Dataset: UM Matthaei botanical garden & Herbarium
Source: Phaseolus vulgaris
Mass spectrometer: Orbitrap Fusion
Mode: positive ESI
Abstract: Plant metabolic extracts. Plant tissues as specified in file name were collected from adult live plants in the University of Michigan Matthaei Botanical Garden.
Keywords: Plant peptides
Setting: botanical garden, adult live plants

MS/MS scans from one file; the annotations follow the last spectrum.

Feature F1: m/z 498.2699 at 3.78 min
70.0658 / 21 C4H8N+ | 110.0603 / 2 C6H8NO+ | 112.0764 / 2 C6H10NO+ | 123.0806 / 3 C8H11O+ | 130.0870 / 3 C6H12NO2+ | 187.0611 / 2 C8H11O5+ | 189.1274 / 6 C13H17O+ | 198.2522 / 2 | 207.1378 / 8 C13H19O2+ | 209.1119 / 2 | 256.1180 / 7 C12H18NO5+ | 267.9464 / 2 | 274.1285 / 20 C12H20NO6+ | 292.1387 / 18 C12H22NO7+ | 303.0477 / 2 | 480.2580 / 6 C25H38NO8+ | 498.2703 / 100 precursor
Feature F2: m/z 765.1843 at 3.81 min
97.9520 / 2 | 153.0487 / 2 | 203.1093 / 2 | 317.0841 / 6 C11H18NaO9+ | 324.0229 / 2 | 325.0309 / 2 | 331.1000 / 10 C12H20NaO9+ | 366.1620 / 2 | 463.1420 / 100 C17H28NaO13+ | 465.0475 / 2 | 765.1848 / 58 precursor
Feature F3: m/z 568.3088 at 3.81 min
86.0969 / 42 C5H12N+ | 110.0717 / 17 C5H8N3+ | 123.1071 / 4 | 156.0767 / 100 C6H10N3O2+ | 205.9518 / 5 | 210.9074 / 4 | 254.1514 / 4 | 269.1612 / 42 C12H21N4O3+ | 272.1596 / 20 C12H22N3O4+ | 297.1045 / 4 | 300.1555 / 37 | 385.2944 / 4 | 478.7027 / 4 | 549.4570 / 5 | 568.3104 / 43 precursor
Feature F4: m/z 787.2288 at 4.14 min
71.0498 / 5 C4H7O+ | 73.0291 / 1 | 82.9114 / 1 | 85.0289 / 11 C4H5O2+ | 91.8904 / 1 | 97.0289 / 2 | 104.8969 / 1 | 115.0398 / 2 | 129.0547 / 5 C6H9O3+ | 225.1685 / 1 | 225.1889 / 1 | 231.2792 / 1 | 315.0496 / 100 C16H11O7+ | 336.3642 / 2 | 336.4018 / 4 | 347.0759 / 60 C17H15O8+ | 427.4384 / 1 | 477.1035 / 1 | 509.1284 / 2 | 670.6541 / 1
Feature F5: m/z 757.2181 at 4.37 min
56.9023 / 3 | 71.0497 / 4 C4H7O+ | 82.9068 / 3 | 85.0289 / 13 C4H5O2+ | 97.0287 / 3 | 129.0540 / 7 C6H9O3+ | 189.1262 / 4 | 258.0089 / 4 | 303.0493 / 46 C15H11O7+ | 303.0810 / 5 | 317.0653 / 100 C16H13O7+ | 336.3607 / 4 | 443.1738 / 4 | 478.0349 / 4 | 661.6900 / 4 | 746.2399 / 4
Feature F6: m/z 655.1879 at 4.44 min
71.0498 / 8 C4H7O+ | 85.0288 / 12 C4H5O2+ | 129.0546 / 6 C6H9O3+ | 303.0521 / 4 | 315.0495 / 100 C16H11O7+ | 336.3587 / 6 | 336.4011 / 10 | 347.0757 / 55 C17H15O8+ | 521.4594 / 4
Feature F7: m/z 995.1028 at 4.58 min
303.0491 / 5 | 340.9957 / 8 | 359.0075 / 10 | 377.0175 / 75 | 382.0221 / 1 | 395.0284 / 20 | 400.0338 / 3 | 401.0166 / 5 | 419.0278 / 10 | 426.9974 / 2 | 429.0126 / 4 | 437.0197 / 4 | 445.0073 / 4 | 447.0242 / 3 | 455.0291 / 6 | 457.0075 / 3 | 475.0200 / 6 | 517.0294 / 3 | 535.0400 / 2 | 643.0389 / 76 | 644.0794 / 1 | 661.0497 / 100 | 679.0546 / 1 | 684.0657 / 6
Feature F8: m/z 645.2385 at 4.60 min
66.9193 / 2 | 97.0287 / 12 C5H5O2+ | 127.0390 / 100 C6H7O3+ | 135.0807 / 3 | 137.0958 / 3 | 147.8234 / 2 | 161.0961 / 8 C11H13O+ | 165.0911 / 15 C10H13O2+ | 207.1017 / 12 C12H15O3+ | 210.1255 / 2 | 225.1105 / 2 | 233.1176 / 3 | 257.1173 / 4 | 261.1122 / 4 | 275.1269 / 7 C16H19O4+ | 285.1115 / 2 | 289.0913 / 6 C12H17O8+ | 303.1200 / 3 | 476.9315 / 2
Feature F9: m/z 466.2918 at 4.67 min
82.9156 / 3 | 86.0972 / 6 C5H12N+ | 104.1073 / 100 C5H14NO+ | 110.0716 / 46 | 138.0656 / 3 | 156.0768 / 81 | 184.0732 / 84 C5H15NO4P+ | 187.0130 / 3 | 303.0492 / 13 | 304.0535 / 19 | 304.2017 / 11 | 310.1772 / 19 C13H29NO5P+ | 332.1974 / 3 | 340.1899 / 3 | 350.2071 / 67 | 350.2501 / 4 | 384.2647 / 13 C21H39NO3P+ | 412.2587 / 16 | 430.2704 / 47 C22H41NO5P+ | 448.2131 / 12 | 448.2805 / 45 C22H43NO6P+ | 466.2887 / 38 precursor
Feature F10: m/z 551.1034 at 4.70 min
69.0341 / 3 C4H5O+ | 73.0290 / 1 C3H5O2+ | 81.0340 / 2 C5H5O+ | 85.0289 / 10 C4H5O2+ | 87.0082 / 1 C3H3O3+ | 97.0288 / 3 C5H5O2+ | 99.0444 / 2 C5H7O2+ | 105.0186 / 4 C3H5O4+ | 109.0288 / 5 C6H5O2+ | 127.0391 / 11 C6H7O3+ | 145.0493 / 4 C6H9O4+ | 147.0288 / 1 C5H7O5+ | 159.0290 / 6 C6H7O5+ | 231.0494 / 2 C9H11O7+ | 303.0498 / 100 C15H11O7+ | 375.0695 / 1
Feature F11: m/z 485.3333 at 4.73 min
70.0658 / 2 C4H8N+ | 81.0706 / 1 C6H9+ | 112.0868 / 2 C5H10N3+ | 114.1028 / 1 C5H12N3+ | 115.0868 / 2 C5H11N2O+ | 116.0707 / 2 C5H10NO2+ | 141.0181 / 1 | 145.0494 / 1 C6H9O4+ | 158.0923 / 9 C6H12N3O2+ | 175.1191 / 6 C6H15N4O2+ | 264.1707 / 1 | 275.1993 / 1 | 309.2196 / 1 | 310.2005 / 1 C17H28NO4+ | 329.2169 / 1 | 334.2145 / 1 | 351.2379 / 1 | 352.2239 / 2 C18H30N3O4+ | 369.2487 / 14 C18H33N4O4+ | 431.3017 / 2 C24H39N4O3+ | 432.2849 / 1 C24H38N3O4+ | 449.3129 / 7 C24H41N4O4+ | 452.1611 / 1 | 467.3226 / 16 C24H43N4O5+ | 485.3336 / 100 precursor
Feature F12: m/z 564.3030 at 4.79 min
76.0033 / 3 | 86.0969 / 56 C5H12N+ | 104.1077 / 5 C5H14NO+ | 120.0809 / 66 C8H10N+ | 134.0446 / 8 C4H8NO4+ | 143.1180 / 50 C7H15N2O+ | 150.0546 / 4 | 171.1127 / 72 C8H15N2O2+ | 184.0732 / 7 | 233.1648 / 100 C14H21N2O+ | 247.1287 / 14 C10H19N2O5+ | 261.1593 / 58 C15H21N2O2+ | 284.1964 / 6 C14H26N3O3+ | 301.2280 / 4 C19H29N2O+ | 304.1505 / 19 C12H22N3O6+ | 318.1815 / 100 C17H24N3O3+ | 347.0131 / 6 | 403.2708 / 30 | 417.2336 / 5 C18H33N4O7+ | 427.2163 / 9 | 431.2659 / 8 | 564.3022 / 15 precursor
Feature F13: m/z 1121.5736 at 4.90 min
85.0289 / 66 C4H5O2+ | 91.0394 / 11 C3H7O3+ | 95.0859 / 9 C7H11+ | 97.0288 / 19 C5H5O2+ | 109.1014 / 13 C8H13+ | 127.0390 / 36 C6H7O3+ | 141.0181 / 33 C6H5O4+ | 145.0494 / 80 C6H9O4+ | 159.0288 / 10 C6H7O5+ | 161.1325 / 6 C12H17+ | 163.0600 / 52 C6H11O5+ | 163.1478 / 7 C12H19+ | 175.1480 / 7 C13H19+ | 177.1636 / 9 C13H21+ | 189.1636 / 9 C14H21+ | 191.1789 / 6 C14H23+ | 201.1637 / 9 C15H21+ | 203.1792 / 21 C15H23+ | 215.1796 / 7 C16H23+ | 217.1948 / 19 C16H25+ | 229.1948 / 7 C17H25+ | 321.0814 / 6 C12H17O10+ | 325.1125 / 10 C12H21O10+ | 365.3195 / 7 C27H41+ | 405.3511 / 27 C30H45+ | 423.3616 / 100 C30H47O+ | 441.3726 / 23 C30H49O2+ | 599.3940 / 9
Feature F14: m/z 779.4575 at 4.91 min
85.0289 / 14 C4H5O2+ | 91.0394 / 10 C3H7O3+ | 95.0858 / 14 C7H11+ | 97.0287 / 7 C5H5O2+ | 109.1015 / 23 C8H13+ | 127.0391 / 10 C6H7O3+ | 133.1011 / 11 C10H13+ | 135.1166 / 13 C10H15+ | 141.0181 / 50 C6H5O4+ | 145.0496 / 14 C6H9O4+ | 149.1327 / 7 C11H17+ | 159.0287 / 14 C6H7O5+ | 161.1326 / 6 C12H17+ | 163.0599 / 23 C6H11O5+ | 177.1636 / 10 C13H21+ | 189.1639 / 8 C14H21+ | 193.1589 / 8 C13H21O+ | 201.1634 / 9 C15H21+ | 203.1793 / 20 C15H23+ | 215.1790 / 7 C16H23+ | 217.1946 / 9 C16H25+ | 219.1748 / 7 C15H23O+ | 229.1949 / 19 C17H25+ | 257.2258 / 11 C19H29+ | 365.3197 / 12 C27H41+ | 405.3514 / 33 C30H45+ | 423.3619 / 100 C30H47O+ | 581.3834 / 9 C36H53O6+
Feature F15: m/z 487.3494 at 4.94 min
60.0565 / 1 | 70.0658 / 2 C4H8N+ | 87.8866 / 1 | 97.0287 / 3 C5H5O2+ | 112.0869 / 2 C5H10N3+ | 115.0869 / 2 C5H11N2O+ | 116.0707 / 1 C5H10NO2+ | 158.0923 / 8 C6H12N3O2+ | 167.0319 / 1 | 171.0435 / 1 C11H7O2+ | 175.1189 / 5 C6H15N4O2+ | 201.0549 / 2 C12H9O3+ | 264.1699 / 1 C14H22N3O2+ | 309.2187 / 1 C17H29N2O3+ | 310.2023 / 2 C17H28NO4+ | 325.1074 / 1 | 334.2124 / 2 | 336.2277 / 1 | 336.3773 / 1 | 336.4108 / 1 | 337.1067 / 2 | 352.2231 / 2 C20H32O5+• | 369.2493 / 15 C18H33N4O4+ | 433.3189 / 1 C24H41N4O3+ | 434.3020 / 2 C24H40N3O4+ | 451.3271 / 7 C24H43N4O4+ | 469.3385 / 16 C24H45N4O5+ | 487.3491 / 100 precursor
Feature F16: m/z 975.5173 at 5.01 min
85.0290 / 16 C4H5O2+ | 91.0394 / 11 C3H7O3+ | 95.0858 / 11 C7H11+ | 97.0287 / 11 C5H5O2+ | 109.1014 / 13 C8H13+ | 127.0391 / 15 C6H7O3+ | 135.1168 / 10 C10H15+ | 141.0181 / 62 C6H5O4+ | 145.0496 / 18 C6H9O4+ | 149.1326 / 14 C11H17+ | 159.0286 / 10 C6H7O5+ | 163.0600 / 27 C6H11O5+ | 175.1475 / 10 C13H19+ | 177.1635 / 12 C13H21+ | 189.1636 / 14 C14H21+ | 201.1640 / 12 C15H21+ | 203.1794 / 20 C15H23+ | 205.1589 / 13 C14H21O+ | 215.1795 / 14 C16H23+ | 219.1740 / 15 C15H23O+ | 233.1896 / 8 C16H25O+ | 381.3147 / 19 C27H41O+ | 403.3349 / 10 C30H43+ | 409.3452 / 14 C29H45O+ | 411.3622 / 18 C29H47O+ | 421.3460 / 79 C30H45O+ | 439.3568 / 100 C30H47O2+ | 457.3669 / 81 C30H49O3+
Feature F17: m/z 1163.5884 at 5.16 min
85.0289 / 23 C4H5O2+ | 95.0861 / 7 C7H11+ | 97.0289 / 8 C5H5O2+ | 109.0286 / 20 C6H5O2+ | 109.1018 / 7 C8H13+ | 127.0390 / 38 C6H7O3+ | 141.0181 / 16 C6H5O4+ | 145.0496 / 19 C6H9O4+ | 159.0290 / 4 C6H7O5+ | 161.1328 / 4 C12H17+ | 163.0592 / 11 C6H11O5+ | 163.1486 / 5 C12H19+ | 169.0494 / 14 C8H9O4+ | 177.1638 / 8 C13H21+ | 187.0600 / 32 C8H11O5+ | 189.1640 / 7 C14H21+ | 191.1797 / 7 C14H23+ | 201.1640 / 6 C15H21+ | 203.1794 / 13 C15H23+ | 205.0706 / 100 C8H13O6+ | 205.1584 / 4 | 217.1954 / 11 C16H25+ | 229.1959 / 5 C17H25+ | 336.4150 / 4 | 405.3515 / 17 C30H45+ | 423.3611 / 49 C30H47O+ | 441.3728 / 9 C30H49O2+ | 599.3960 / 5
Feature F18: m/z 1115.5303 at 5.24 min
85.0289 / 13 C4H5O2+ | 95.0858 / 7 C7H11+ | 127.0390 / 20 C6H7O3+ | 141.0185 / 16 C6H5O4+ | 145.0495 / 100 C6H9O4+ | 147.1172 / 8 C11H15+ | 159.1169 / 7 C12H15+ | 163.0603 / 10 C6H11O5+ | 163.1480 / 7 C12H19+ | 175.1478 / 6 C13H19+ | 177.1638 / 7 C13H21+ | 187.1482 / 11 C14H19+ | 189.1641 / 11 C14H21+ | 201.1639 / 20 C15H21+ | 203.1790 / 11 C15H23+ | 205.1591 / 17 C14H21O+ | 207.1375 / 8 C13H19O2+ | 207.1753 / 9 C14H23O+ | 233.1540 / 13 C15H21O2+ | 245.1531 / 7 C16H21O2+ | 247.1686 / 10 C16H23O2+ | 259.1682 / 7 C17H23O2+ | 395.2953 / 15 C27H39O2+ | 407.3318 / 25 C29H43O+ | 423.3273 / 22 C29H43O2+ | 425.3428 / 8 C29H45O2+ | 435.3257 / 71 C30H43O2+ | 453.3347 / 60 C30H45O3+
Feature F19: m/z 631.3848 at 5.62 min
95.0860 / 16 C7H11+ | 107.0861 / 10 C8H11+ | 109.1012 / 12 C8H13+ | 119.0857 / 14 C9H11+ | 141.0184 / 29 C6H5O4+ | 147.1168 / 11 C11H15+ | 159.1172 / 16 C12H15+ | 161.1317 / 13 C12H17+ | 163.1482 / 10 C12H19+ | 175.1483 / 19 C13H19+ | 177.1633 / 11 C13H21+ | 187.1474 / 15 C14H19+ | 189.1640 / 20 C14H21+ | 201.1639 / 16 C15H21+ | 215.1799 / 11 C16H23+ | 219.1745 / 10 C15H23O+ | 245.1897 / 18 C17H25O+ | 259.2040 / 9 | 353.2851 / 12 C25H37O+ | 379.3004 / 13 C27H39O+ | 407.3296 / 16 C29H43O+ | 409.1405 / 10 | 419.3302 / 65 C30H43O+ | 421.3436 / 10 | 437.3410 / 100 C30H45O2+ | 455.3509 / 17 C30H47O3+ | 613.3741 / 21 C36H53O8+ | 631.3894 / 19 precursor
Feature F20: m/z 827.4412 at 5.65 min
85.0289 / 15 C4H5O2+ | 91.0393 / 10 C3H7O3+ | 95.0859 / 11 C7H11+ | 109.1014 / 17 C8H13+ | 127.0391 / 12 C6H7O3+ | 141.0181 / 51 C6H5O4+ | 145.0494 / 16 C6H9O4+ | 149.1323 / 16 C11H17+ | 159.0288 / 13 C6H7O5+ | 163.0599 / 29 C6H11O5+ | 177.1637 / 14 C13H21+ | 189.1638 / 11 C14H21+ | 191.1793 / 11 C14H23+ | 201.1637 / 12 C15H21+ | 203.1794 / 26 C15H23+ | 215.1794 / 11 C16H23+ | 217.1948 / 12 C16H25+ | 233.1537 / 12 C15H21O2+ | 247.1691 / 11 C16H23O2+ | 277.1793 / 10 C17H25O3+ | 395.2936 / 10 C27H39O2+ | 407.3307 / 18 C29H43O+ | 413.3046 / 15 C27H41O3+ | 425.3434 / 12 C29H45O2+ | 435.3252 / 27 C30H43O2+ | 441.3360 / 20 C29H45O3+ | 453.3359 / 100 C30H45O3+ | 471.3464 / 54 C30H47O4+
Feature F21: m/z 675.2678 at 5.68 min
56.0518 / 6 | 138.0911 / 9 C8H12NO+ | 166.0860 / 30 C9H12NO2+ | 190.9860 / 5 | 327.2948 / 6 | 442.1776 / 12 | 454.1383 / 12 C26H20N3O5+ | 460.1870 / 20 C26H26N3O5+ | 472.1498 / 100 C26H22N3O6+ | 474.1662 / 18 C26H24N3O6+ | 492.1748 / 33 C26H26N3O7+ | 504.1767 / 18 C27H26N3O7+ | 513.3038 / 14 | 625.2247 / 10 | 639.2475 / 8 C35H35N4O8+ | 657.2540 / 34 C35H37N4O9+
Feature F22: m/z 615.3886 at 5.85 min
95.0858 / 25 C7H11+ | 107.0857 / 20 C8H11+ | 109.1013 / 34 C8H13+ | 119.0856 / 20 C9H11+ | 133.1010 / 24 C10H13+ | 135.1171 / 20 C10H15+ | 141.0183 / 22 C6H5O4+ | 147.1166 / 28 C11H15+ | 149.1324 / 19 C11H17+ | 159.1168 / 20 C12H15+ | 161.1321 / 30 C12H17+ | 163.1484 / 25 C12H19+ | 173.1327 / 30 C13H17+ | 175.1482 / 27 C13H19+ | 177.1637 / 24 C13H21+ | 187.1483 / 26 C14H19+ | 189.1638 / 55 C14H21+ | 191.1793 / 20 C14H23+ | 201.1637 / 33 C15H21+ | 203.1801 / 42 C15H23+ | 215.1791 / 43 C16H23+ | 217.1943 / 33 C16H25+ | 227.1792 / 23 C17H23+ | 229.1949 / 43 C17H25+ | 403.3369 / 29 | 421.3463 / 100 C30H45O+ | 439.3579 / 31 C30H47O2+ | 615.3928 / 57 precursor

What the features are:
F1 (498.2699): Level 4: C25H40NO9+.
F2 (765.1843): [M+Na]+ of C32H38O20: quercetin 3-(2G-xylosylrutinoside), CC1OC(OCC2OC(Oc3c(-c4ccc(O)c(O)c4)oc4cc(O)cc(O)c4c3=O)C(OC3OCC(O)C(O)C3O)C(O)C2O)C(O)C(O)C1O, or an isomer much like it. Likely class: Flavonoids.
Possible structures for C32H38O20 [M+Na]+ (probability): quercetin 3-(2G-xylosylrutinoside), CC1OC(OCC2OC(Oc3c(-c4ccc(O)c(O)c4)oc4cc(O)cc(O)c4c3=O)C(OC3OCC(O)C(O)C3O)C(O)C2O)C(O)C(O)C1O: 0.08; CC1OC(OCC2OC(Oc3c(-c4ccc(O)c(O)c4)oc4cc(O)cc(O)c4c3=O)C(OC3OCC(O)(CO)C3O)C(O)C2O)C(O)C(O)C1O: 0.07; Helicianeoide B, CC1OC(Oc2c(-c3ccc(O)c(O)c3)oc3cc(O)cc(O)c3c2=O)C(OC2OC(COC3OCC(O)C(O)C3O)C(O)C(O)C2O)C(O)C1O: 0.04; CC1OC(OCC2OC(Oc3c(-c4ccc(O)c(O)c4)oc4cc(O)cc(O)c4c3=O)C(O)C(OC3OCC(O)C(O)C3O)C2O)C(O)C(O)C1O: 0.03; not listed: 0.78
F3 (568.3088): Likely formula C25H41N7O8 ([M+H]+, ion C25H42N7O8+). Likely class: Polypeptides.
F4 (787.2288): Ion formula C34H43O21+; adduct and structure open. Likely class: Flavonoids.
F5 (757.2181): Ion formula C33H41O20+; adduct and structure open. Likely class: Flavonoids.
F6 (655.1879): Ion formula C29H35O17+; adduct and structure open.
F7 (995.1028): Not annotated.
F8 (645.2385): Level 4: C29H40O16 | [M+H]+.
F9 (466.2918): LPC 14:1, C22H44NO7P, [M+H]+; lysophosphatidylcholine by its class-specific fragments. Double-bond position and branching are not determined.
F10 (551.1034): Quercetin 3-O-malonylglucoside, C24H22O15, [M+H]+, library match (level 2). SMILES c1(-c2oc3cc(O)cc(O)c3c(=O)c2OC2OC(COC(=O)CC(=O)O)C(O)C(O)C2O)ccc(O)c(O)c1 A positional isomer or stereoisomer could give the same spectrum. Compound class: Flavonoids.
F11 (485.3333): Likely formula C24H44N4O6 ([M+H]+, ion C24H45N4O6+).
F12 (564.3030): Likely formula C27H41N5O8 ([M+H]+, ion C27H42N5O8+). Likely class: Polypeptides.
F13 (1121.5736): Likely formula C54H88O24 ([M+H]+, ion C54H89O24+). Likely class: Prenol lipids.
F14 (779.4575): Ion formula C42H67O13+; adduct and structure open. Likely class: Prenol lipids.
F15 (487.3494): Likely formula C24H46N4O6 ([M+H]+, ion C24H47N4O6+). Likely class: Carboxylic acids and derivatives.
F16 (975.5173): Likely formula C48H78O20 ([M+H]+, ion C48H79O20+).
F17 (1163.5884): Ion formula C56H91O25+; adduct and structure open.
F18 (1115.5303): Ion formula C54H83O24+; adduct and structure open. Another ion of the same compound would help confirm this.
F19 (631.3848): Ion formula C36H55O9+; adduct and structure open.
F20 (827.4412): Ion formula C42H67O16+; adduct and structure open.
F21 (675.2678): Likely formula C35H38N4O10 ([M+H]+, ion C35H39N4O10+). Likely class: Tetrapyrroles and derivatives.
F22 (615.3886): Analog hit: a known compound | CC(=O)OCC1(C)C(OC(C)=O)CCC2(C)CC3CCC4=C(CC(=O)C5C4(C)CCC(OC(C)=O)C5(C)C)CC3(C)CC21 | [M+H]+ | delta +15.9949 | +O. So [M+H]+ of C36H54O8. Suggests an extra oxygen (hydroxylated or oxidized form). The link is tentative.
